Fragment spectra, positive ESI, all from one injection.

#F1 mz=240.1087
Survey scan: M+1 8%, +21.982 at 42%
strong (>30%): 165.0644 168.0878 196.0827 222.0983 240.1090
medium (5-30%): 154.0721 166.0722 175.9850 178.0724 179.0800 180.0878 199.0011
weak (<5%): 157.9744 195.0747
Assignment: Putatively Dihydrobiopterin (C9H13N5O3, [M+H]+): CC(O)C(O)C1=Nc2c([nH]c(N)nc2=O)NC1. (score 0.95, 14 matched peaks). tR 8.3 min. CE 30.
Peaks: 154.0721 C5H8N5O+ (loss of C4H6O2) | 165.0644 C6H7N5O+• | 166.0722 C6H8N5O+ from *C1=Nc2c([nH]c(N)nc2=O)NC1 | 168.0878 C6H10N5O+ (loss of C3H4O2) | 178.0724 C7H8N5O+ (loss of C2H6O2) | 179.0800 C7H9N5O+• | 180.0878 C7H10N5O+ (loss of C2H4O2) | 196.0827 C7H10N5O2+ (loss of C2H4O) | 222.0983 C9H12N5O2+ (loss of H2O) | 240.1090 C9H14N5O3+ (precursor)

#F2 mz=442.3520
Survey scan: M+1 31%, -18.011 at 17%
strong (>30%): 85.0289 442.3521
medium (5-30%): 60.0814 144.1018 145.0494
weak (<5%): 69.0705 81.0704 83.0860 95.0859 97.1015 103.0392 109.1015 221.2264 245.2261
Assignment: Fragments are those of a acylcarnitine. Mass fits CAR 18:1;O, C25H47NO5, as [M+H]+. tR 8.1 min. CE 30.
Peaks: 60.0814 C3H10N+ | 85.0289 C4H5O2+ | 97.1015 C7H13+ | 144.1018 C7H14NO2+ | 145.0494 C6H9O4+ | 442.3521 C25H48NO5+ (precursor)

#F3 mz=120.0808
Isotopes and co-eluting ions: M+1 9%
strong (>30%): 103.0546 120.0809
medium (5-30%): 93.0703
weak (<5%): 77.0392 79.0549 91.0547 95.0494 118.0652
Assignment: The ion is C8H10N+. Possibly formed in the source. tR 8.2 min. CE 30.
Peaks: 91.0547 C7H7+ (loss of CH3N) | 93.0703 C7H9+ (loss of HCN) | 103.0546 C8H7+ (loss of NH3) | 120.0809 C8H10N+ (precursor)

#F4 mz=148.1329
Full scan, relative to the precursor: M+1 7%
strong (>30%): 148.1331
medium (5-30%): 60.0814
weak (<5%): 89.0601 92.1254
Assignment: The ion is C7H18NO2+. tR 9.1 min. CE 30.
Peaks: 60.0814 C3H10N+ (loss of C4H8O2) | 148.1331 C7H18NO2+ (precursor)
Possible structures for C7H18NO2 [M]+ (probability): 2-(1-hydroxyethoxy)ethyl-trimethylazanium, CC(O)OCC[N+](C)(C)C (12%) | none of these (88%)

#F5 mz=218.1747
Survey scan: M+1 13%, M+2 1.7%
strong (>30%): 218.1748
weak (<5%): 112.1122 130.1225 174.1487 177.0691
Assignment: The ion is C11H24NO3+. tR 8.4 min. CE 30.
Peaks: 112.1122 C7H14N+ | 130.1225 C7H16NO+ (loss of C4H8O2) | 174.1487 C9H20NO2+ (loss of C2H4O) | 218.1748 C11H24NO3+ (precursor)

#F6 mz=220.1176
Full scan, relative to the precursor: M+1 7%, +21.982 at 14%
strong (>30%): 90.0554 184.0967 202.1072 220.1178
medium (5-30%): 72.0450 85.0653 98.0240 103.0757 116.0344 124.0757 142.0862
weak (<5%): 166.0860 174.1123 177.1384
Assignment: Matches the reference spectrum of pantothenic acid. Formula C9H17NO5, ion [M+H]+, structure C(CNC(=O)C(O)C(C)(C)CO)C(=O)O. tR 8.1 min. CE 30.
Peaks: 72.0450 C3H6NO+ | 85.0653 C5H9O+ | 90.0554 C3H8NO2+ | 98.0240 C4H4NO2+ | 103.0757 C5H11O2+ from *C(O)C(C)(C)CO | 116.0344 C4H6NO3+ from *C(=O)NCCC(=O)O | 124.0757 C7H10NO+ (loss of C2H8O4) | 142.0862 C7H12NO2+ (loss of C2H6O3) | 166.0860 C9H12NO2+ (loss of 3 H2O) | 174.1123 C8H16NO3+ (loss of CH2O2) | 184.0967 C9H14NO3+ (loss of 2 H2O) | 202.1072 C9H16NO4+ (loss of H2O) | 220.1178 C9H18NO5+ (precursor)

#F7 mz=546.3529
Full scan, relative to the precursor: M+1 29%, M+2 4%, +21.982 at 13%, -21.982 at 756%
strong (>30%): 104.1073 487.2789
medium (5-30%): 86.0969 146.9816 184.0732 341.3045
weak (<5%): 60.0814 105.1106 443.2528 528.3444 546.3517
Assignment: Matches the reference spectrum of LPC 18:0: C26H54NO7P, ion [M+Na]+. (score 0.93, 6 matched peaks). tR 8.1 min. CE 30.
Peaks: 86.0969 C5H12N+ | 104.1073 C5H14NO+ | 146.9816 C2H5NaO4P+ | 341.3045 C21H41O3+ | 443.2528 C21H41NaO6P+ | 487.2789 C23H45NaO7P+ (loss of C3H9N) | 546.3517 C26H54NNaO7P+ (precursor)

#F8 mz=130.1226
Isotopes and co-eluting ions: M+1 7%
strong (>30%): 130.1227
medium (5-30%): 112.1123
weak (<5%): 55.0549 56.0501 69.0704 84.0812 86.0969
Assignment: The ion is C7H16NO+. tR 8.3 min. CE 30.
Peaks: 56.0501 C3H6N+ (loss of C4H10O) | 69.0704 C5H9+ (loss of C2H7NO) | 84.0812 C5H10N+ (loss of C2H6O) | 86.0969 C5H12N+ (loss of C2H4O) | 112.1123 C7H14N+ (loss of H2O) | 130.1227 C7H16NO+ (precursor)

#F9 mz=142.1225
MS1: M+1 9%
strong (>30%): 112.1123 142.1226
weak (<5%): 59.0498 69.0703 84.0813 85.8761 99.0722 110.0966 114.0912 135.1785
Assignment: The ion is C8H16NO+. tR 8.1 min. CE 30.
Peaks: 84.0813 C5H10N+ (loss of C3H6O) | 112.1123 C7H14N+ (loss of CH2O) | 142.1226 C8H16NO+ (precursor)

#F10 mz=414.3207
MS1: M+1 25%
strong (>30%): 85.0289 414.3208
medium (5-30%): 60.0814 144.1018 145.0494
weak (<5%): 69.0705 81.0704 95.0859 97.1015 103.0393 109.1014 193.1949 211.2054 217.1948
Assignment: [M+H]+ of CAR 16:1;O, C23H43NO5 (rule-based lipid annotation). Only the carbons, unsaturation and extra oxygens of the chain are known. tR 8.1 min. CE 30.
Peaks: 60.0814 C3H10N+ | 85.0289 C4H5O2+ | 95.0859 C7H11+ | 103.0393 C4H7O3+ | 144.1018 C7H14NO2+ | 145.0494 C6H9O4+ | 414.3208 C23H44NO5+ (precursor)

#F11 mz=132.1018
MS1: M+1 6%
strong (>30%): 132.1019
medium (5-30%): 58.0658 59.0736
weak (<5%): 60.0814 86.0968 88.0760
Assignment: The ion is C6H14NO2+. tR 9.1 min. CE 30.
Peaks: 58.0658 C3H8N+ (loss of C3H6O2) | 86.0968 C5H12N+ (loss of CH2O2) | 132.1019 C6H14NO2+ (precursor)

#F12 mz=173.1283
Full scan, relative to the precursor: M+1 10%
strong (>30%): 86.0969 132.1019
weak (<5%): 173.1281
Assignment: The ion is C8H17N2O2+. tR 8.4 min. CE 30.
Peaks: 86.0969 C5H12N+ (loss of C3H5NO2) | 132.1019 C6H14NO2+ (loss of C2H3N) | 173.1281 C8H17N2O2+ (precursor)

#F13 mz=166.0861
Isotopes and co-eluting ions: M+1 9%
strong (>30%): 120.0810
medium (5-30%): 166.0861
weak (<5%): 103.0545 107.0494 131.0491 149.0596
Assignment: Likely formula C9H11NO2 ([M+H]+, ion C9H12NO2+). tR 8.2 min. CE 30.
Peaks: 120.0810 C8H10N+ (loss of CH2O2) | 131.0491 C9H7O+ (loss of H2O + NH3) | 166.0861 C9H12NO2+ (precursor)
Possible structures (probability): Cinnamic acid, O=C(O)C=Cc1ccccc1 as [M+NH4]+ (17%) | Phenylalanine, NC(Cc1ccccc1)C(=O)O as [M+H]+ (7%) | none of these (76%)

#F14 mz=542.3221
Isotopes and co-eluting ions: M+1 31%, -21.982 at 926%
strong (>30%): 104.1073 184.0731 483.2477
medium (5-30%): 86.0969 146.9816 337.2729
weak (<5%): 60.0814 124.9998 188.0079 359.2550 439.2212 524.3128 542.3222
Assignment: Likely formula C26H50NO7P ([M+Na]+, ion C26H50NNaO7P+). Likely class: Glycerophospholipids. tR 8.1 min. CE 30.
Peaks: 86.0969 C5H12N+ | 104.1073 C5H14NO+ | 146.9816 C2H5NaO4P+ | 337.2729 C21H37O3+ | 483.2477 C23H41NaO7P+ (loss of C3H9N) | 542.3222 C26H50NNaO7P+ (precursor)

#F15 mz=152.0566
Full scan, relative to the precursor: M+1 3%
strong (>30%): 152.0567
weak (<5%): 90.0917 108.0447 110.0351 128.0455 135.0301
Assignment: The ion is C5H6N5O+. tR 8.5 min. CE 30.
Peaks: 110.0351 C4H4N3O+ (loss of CH2N2) | 135.0301 C5H3N4O+ (loss of NH3) | 152.0567 C5H6N5O+ (precursor)

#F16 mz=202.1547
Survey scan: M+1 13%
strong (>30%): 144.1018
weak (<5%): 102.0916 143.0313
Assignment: The ion is C9H20N3O2+. tR 9.1 min. CE 30.
Peaks: 144.1018 C7H14NO2+ (loss of C2H6N2)

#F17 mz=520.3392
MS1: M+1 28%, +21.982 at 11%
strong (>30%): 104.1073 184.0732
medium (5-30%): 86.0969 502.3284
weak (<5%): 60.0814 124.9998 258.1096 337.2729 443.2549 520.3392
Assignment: [M+H]+ of LPC 18:2, C26H50NO7P (rule-based lipid annotation). tR 8.1 min. CE 30.
Peaks: 86.0969 C5H12N+ | 104.1073 C5H14NO+ | 184.0732 C5H15NO4P+ | 502.3284 C26H49NO6P+ (loss of H2O) | 520.3392 C26H51NO7P+ (precursor)

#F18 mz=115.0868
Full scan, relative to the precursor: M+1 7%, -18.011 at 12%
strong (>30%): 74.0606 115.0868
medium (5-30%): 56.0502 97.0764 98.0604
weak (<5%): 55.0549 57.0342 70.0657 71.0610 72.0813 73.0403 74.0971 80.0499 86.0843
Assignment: The ion is C5H11N2O+. tR 8.3 min. CE 30.
Peaks: 56.0502 C3H6N+ (loss of C2H5NO) | 57.0342 C3H5O+ (loss of C2H6N2) | 70.0657 C4H8N+ (loss of CH3NO) | 74.0606 C3H8NO+ (loss of C2H3N) | 97.0764 C5H9N2+ (loss of H2O) | 98.0604 C5H8NO+ (loss of NH3) | 115.0868 C5H11N2O+ (precursor)

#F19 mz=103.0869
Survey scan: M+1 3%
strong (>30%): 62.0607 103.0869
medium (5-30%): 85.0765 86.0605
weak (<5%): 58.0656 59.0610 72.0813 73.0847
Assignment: The ion is C4H11N2O+. Likely class: Organonitrogen compounds. tR 9.0 min. CE 30.
Peaks: 59.0610 C2H7N2+ (loss of C2H4O) | 62.0607 C2H8NO+ (loss of C2H3N) | 85.0765 C4H9N2+ (loss of H2O) | 86.0605 C4H8NO+ (loss of NH3) | 103.0869 C4H11N2O+ (precursor)

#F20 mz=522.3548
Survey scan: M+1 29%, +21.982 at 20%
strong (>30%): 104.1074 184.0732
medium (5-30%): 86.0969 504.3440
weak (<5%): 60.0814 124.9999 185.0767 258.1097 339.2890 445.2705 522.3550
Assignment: LPC 18:1, C26H52NO7P, [M+H]+; lysophosphatidylcholine by its class-specific fragments. tR 8.1 min. CE 30.
Peaks: 86.0969 C5H12N+ | 104.1074 C5H14NO+ | 184.0732 C5H15NO4P+ | 504.3440 C26H51NO6P+ (loss of H2O) | 522.3550 C26H53NO7P+ (precursor)

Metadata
Organism: Mus musculus
Acquired on: Thermo Q Exactive HF-X Orbitrap
Treatment: fed (control)
Extract: acetonitrile/methanol/water 4/4/2
Genotype: wild type
Method: HILIC positive mode
Material: Liver
Data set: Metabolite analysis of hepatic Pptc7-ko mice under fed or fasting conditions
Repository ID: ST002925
